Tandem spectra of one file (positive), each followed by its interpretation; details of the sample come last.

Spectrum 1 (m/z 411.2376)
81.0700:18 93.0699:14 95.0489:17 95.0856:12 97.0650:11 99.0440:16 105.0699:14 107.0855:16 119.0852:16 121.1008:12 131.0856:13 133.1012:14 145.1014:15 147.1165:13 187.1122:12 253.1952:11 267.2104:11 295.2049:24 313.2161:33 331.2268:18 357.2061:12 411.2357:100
The ion is C22H35O7+. RT = 9.8 min.
Fragment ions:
- m/z 81.0700 C6H9+
- m/z 93.0699 C7H9+
- m/z 95.0489 C6H7O+
- m/z 95.0856 C7H11+
- m/z 97.0650 C6H9O+
- m/z 99.0440 C5H7O2+
- m/z 105.0699 C8H9+
- m/z 107.0855 C8H11+
- m/z 119.0852 C9H11+
- m/z 121.1008 C9H13+
- m/z 131.0856 C10H11+
- m/z 133.1012 C10H13+
- m/z 145.1014 C11H13+
- m/z 147.1165 C11H15+
- m/z 187.1122 C13H15O+
- m/z 253.1952 C19H25+ (C3H10O7 lost)
- m/z 267.2104 C20H27+ (C2H8O7 lost)
- m/z 295.2049 C21H27O+ (CH8O6 lost)
- m/z 313.2161 C21H29O2+ (CH6O5 lost)
- m/z 331.2268 C21H31O3+ (CH4O4 lost)
- m/z 357.2061 C22H29O4+ (3 H2O lost)
- m/z 411.2357 precursor

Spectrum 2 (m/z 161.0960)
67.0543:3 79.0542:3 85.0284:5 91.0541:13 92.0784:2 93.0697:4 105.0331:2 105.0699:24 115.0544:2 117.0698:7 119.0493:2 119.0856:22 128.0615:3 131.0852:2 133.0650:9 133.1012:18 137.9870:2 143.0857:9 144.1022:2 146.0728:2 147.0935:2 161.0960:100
The ion is C11H13O+. RT = 9.8 min.
Fragment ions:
- m/z 67.0543 C5H7+ (C6H6O lost)
- m/z 79.0542 C6H7+ (C5H6O lost)
- m/z 91.0541 C7H7+ (C4H6O lost)
- m/z 93.0697 C7H9+ (C4H4O lost)
- m/z 105.0331 C7H5O+ (C4H8 lost)
- m/z 105.0699 C8H9+ (C3H4O lost)
- m/z 115.0544 C9H7+ (C2H6O lost)
- m/z 117.0698 C9H9+ (C2H4O lost)
- m/z 119.0493 C8H7O+ (C3H6 lost)
- m/z 119.0856 C9H11+ (C2H2O lost)
- m/z 128.0615 C10H8+•
- m/z 131.0852 C10H11+ (CH2O lost)
- m/z 133.0650 C9H9O+ (C2H4 lost)
- m/z 133.1012 C10H13+ (CO lost)
- m/z 143.0857 C11H11+ (H2O lost)
- m/z 161.0960 precursor

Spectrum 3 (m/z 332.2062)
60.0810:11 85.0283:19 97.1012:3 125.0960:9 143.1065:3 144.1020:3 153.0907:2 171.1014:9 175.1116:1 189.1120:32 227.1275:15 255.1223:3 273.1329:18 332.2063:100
[M+H]+ of CAR 9:1;O2, C16H29NO6 (rule-based lipid annotation). RT = 9.8 min.
Fragment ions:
- m/z 60.0810 C3H10N+
- m/z 85.0283 C4H5O2+
- m/z 97.1012 C7H13+
- m/z 125.0960 C8H13O+
- m/z 143.1065 C8H15O2+ (C8H15NO4 lost)
- m/z 144.1020 C7H14NO2+ (C9H16O4 lost)
- m/z 153.0907 C9H13O2+ (C7H17NO4 lost)
- m/z 171.1014 C9H15O3+ (C7H15NO3 lost)
- m/z 175.1116 C12H15O+ (C4H15NO5 lost)
- m/z 189.1120 C9H17O4+ (C7H13NO2 lost)
- m/z 227.1275 C12H19O4+ (C4H11NO2 lost)
- m/z 255.1223 C13H19O5+ (C3H11NO lost)
- m/z 273.1329 C13H21O6+ (C3H9N lost)
- m/z 332.2063 precursor

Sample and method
Organism: Homo sapiens
Method: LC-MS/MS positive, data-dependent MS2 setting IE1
Material: meconium
Project: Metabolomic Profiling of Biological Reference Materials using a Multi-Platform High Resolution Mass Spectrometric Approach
Keywords: Metabolomics, Biofluid
